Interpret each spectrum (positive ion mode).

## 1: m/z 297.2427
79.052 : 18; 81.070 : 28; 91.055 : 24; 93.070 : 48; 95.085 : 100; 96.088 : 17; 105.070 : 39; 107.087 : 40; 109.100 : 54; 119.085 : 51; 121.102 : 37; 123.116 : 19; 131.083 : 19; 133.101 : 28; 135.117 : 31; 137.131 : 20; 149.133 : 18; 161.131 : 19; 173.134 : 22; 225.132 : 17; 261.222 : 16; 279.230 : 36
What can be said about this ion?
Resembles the [M+H]+ spectrum of 8-hydroxy-8-(3-octyloxiran-2-yl)octanoic acid (CCCCCCCCC1OC1C(O)CCCCCCC(=O)O, m/z 315.2530); the precursor differs by -H2O. That gives C18H33O3+. The formula is firmer than the structure. tR 337 s.
Assigned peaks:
279.230 C18H31O2+ loss of H2O
261.222 C18H29O+ loss of 2 H2O
161.131 C12H17+
149.133 C11H17+
137.131 C10H17+
135.117 C10H15+
123.116 C9H15+
119.085 C9H11+
109.100 C8H13+
107.087 C8H11+
105.070 C8H9+
95.085 C7H11+
93.070 C7H9+
91.055 C7H7+
81.070 C6H9+

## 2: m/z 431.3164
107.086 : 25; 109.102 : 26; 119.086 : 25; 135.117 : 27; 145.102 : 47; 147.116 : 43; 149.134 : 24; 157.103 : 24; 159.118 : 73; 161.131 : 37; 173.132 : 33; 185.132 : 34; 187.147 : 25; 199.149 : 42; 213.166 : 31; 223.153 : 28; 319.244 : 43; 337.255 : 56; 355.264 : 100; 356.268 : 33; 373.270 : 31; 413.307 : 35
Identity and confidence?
The ion is C27H43O4+. tR 286 s.
Assigned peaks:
413.307 C27H41O3+ loss of H2O
355.264 C24H35O2+ loss of C3H8O2
337.255 C24H33O+ loss of C3H10O3
319.244 C24H31+
199.149 C15H19+
187.147 C14H19+
185.132 C14H17+
173.132 C13H17+
161.131 C12H17+
159.118 C12H15+
149.134 C11H17+
147.116 C11H15+
145.102 C11H13+
135.117 C10H15+
119.086 C9H11+
109.102 C8H13+
107.086 C8H11+

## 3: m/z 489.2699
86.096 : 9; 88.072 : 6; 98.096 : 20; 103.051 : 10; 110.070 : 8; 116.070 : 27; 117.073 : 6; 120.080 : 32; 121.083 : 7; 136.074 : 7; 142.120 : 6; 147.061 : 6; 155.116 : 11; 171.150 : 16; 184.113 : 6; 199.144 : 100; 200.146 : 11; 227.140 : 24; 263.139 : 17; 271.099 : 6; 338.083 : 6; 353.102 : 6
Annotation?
Ion C25H37N4O6+, likely [M+H]+ of C25H36N4O6; structure open. tR 205 s.
Assigned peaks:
263.139 C14H19N2O3+
227.140 C11H19N2O3+
199.144 C10H19N2O2+
184.113 C13H14N+
171.150 C9H19N2O+
120.080 C8H10N+
116.070 C5H10NO2+
103.051 C3H7N2O2+
98.096 C6H12N+
86.096 C5H12N+

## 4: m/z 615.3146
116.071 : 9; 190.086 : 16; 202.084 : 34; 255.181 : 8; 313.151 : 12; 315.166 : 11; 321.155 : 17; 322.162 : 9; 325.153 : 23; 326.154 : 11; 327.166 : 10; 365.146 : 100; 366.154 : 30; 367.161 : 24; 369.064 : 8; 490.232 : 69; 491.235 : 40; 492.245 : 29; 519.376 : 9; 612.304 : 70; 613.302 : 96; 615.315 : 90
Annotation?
Ion C33H44N4NaO6+, likely [M+Na]+ of C33H44N4O6; structure open. Likely class: Tetrapyrroles and derivatives. tR 251 s.
Assigned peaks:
615.315 precursor
492.245 C26H35N3NaO5+
491.235 C32H31N2O3+
190.086 C11H12NO2+
116.071 C5H10NO2+
Structure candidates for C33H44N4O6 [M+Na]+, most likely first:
Urobilinogen, CCC1=C(C)C(Cc2[nH]c(Cc3[nH]c(CC4NC(=O)C(C)=C4CC)c(C)c3CCC(=O)O)c(CCC(=O)O)c2C)NC1=O: 50%
CCC1=C(C)C(Cc2[nH]c(Cc3[nH]c(CC4NC(=O)C(CC)=C4C)c(C)c3CCC(=O)O)c(CCC(=O)O)c2C)NC1=O: 7%
something else: 43%

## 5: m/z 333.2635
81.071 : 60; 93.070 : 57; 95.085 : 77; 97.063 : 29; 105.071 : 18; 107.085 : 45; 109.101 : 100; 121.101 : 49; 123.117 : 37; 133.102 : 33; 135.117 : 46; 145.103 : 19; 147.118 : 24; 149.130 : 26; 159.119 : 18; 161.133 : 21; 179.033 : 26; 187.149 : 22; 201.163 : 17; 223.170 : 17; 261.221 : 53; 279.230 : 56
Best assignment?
The ion is C18H37O5+. tR 281 s.
Assigned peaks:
279.230 C18H31O2+ loss of 3 H2O
261.221 C18H29O+ loss of H8O4
201.163 C15H21+
161.133 C12H17+
135.117 C10H15+
133.102 C10H13+
123.117 C9H15+
121.101 C9H13+
109.101 C8H13+
107.085 C8H11+
105.071 C8H9+
95.085 C7H11+
93.070 C7H9+
81.071 C6H9+

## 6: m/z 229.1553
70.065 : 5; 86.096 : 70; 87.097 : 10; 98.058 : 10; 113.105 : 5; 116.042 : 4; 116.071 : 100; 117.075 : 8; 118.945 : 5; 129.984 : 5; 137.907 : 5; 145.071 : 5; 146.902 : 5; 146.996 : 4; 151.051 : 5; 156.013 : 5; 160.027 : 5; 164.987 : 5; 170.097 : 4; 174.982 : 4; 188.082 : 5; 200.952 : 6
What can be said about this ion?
Ion C11H21N2O3+, likely [M+H]+ of C11H20N2O3; structure open. Likely class: Carboxylic acids and derivatives. tR 47 s.
Assigned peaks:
116.071 C5H10NO2+
86.096 C5H12N+
70.065 C4H8N+

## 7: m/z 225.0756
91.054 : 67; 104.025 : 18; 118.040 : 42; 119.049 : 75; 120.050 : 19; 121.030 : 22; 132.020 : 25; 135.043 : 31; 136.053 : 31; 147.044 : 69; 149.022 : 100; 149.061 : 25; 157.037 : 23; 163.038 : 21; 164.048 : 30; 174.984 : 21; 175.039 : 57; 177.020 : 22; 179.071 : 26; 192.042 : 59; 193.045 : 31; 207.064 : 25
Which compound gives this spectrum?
Level 3: C11H12O5 | [M+H]+ | Sinapic acid or isomer | COc1cc(C=CC(=O)O)cc(OC)c1O The spectrum does not separate it from 6,8-dihydroxy-7-methoxy-3-methyl-3,4-dihydroisochromen-1-one (COc1c(O)cc2c(c1O)C(=O)OC(C)C2). tR 194 s.
Assigned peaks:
207.064 C11H11O4+ loss of H2O
179.071 C10H11O3+ loss of CH2O2
175.039 C10H7O3+ loss of CH6O2
163.038 C9H7O3+ loss of C2H6O2
149.022 C8H5O3+ loss of C3H8O2
147.044 C9H7O2+ loss of C2H6O3
135.043 C8H7O2+ loss of C3H6O3
119.049 C8H7O+
91.054 C7H7+

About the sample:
Sample origin: Mus musculus
MS platform: maXis
Study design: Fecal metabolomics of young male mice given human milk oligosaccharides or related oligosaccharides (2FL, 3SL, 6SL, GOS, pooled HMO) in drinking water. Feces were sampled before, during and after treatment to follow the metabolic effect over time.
Material: feces
Time: day after treatment: d10
Method: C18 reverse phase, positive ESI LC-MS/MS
Treatment: 2FL in drinking water
Treatment stage: Post-treatment
Tags: Metabolomics
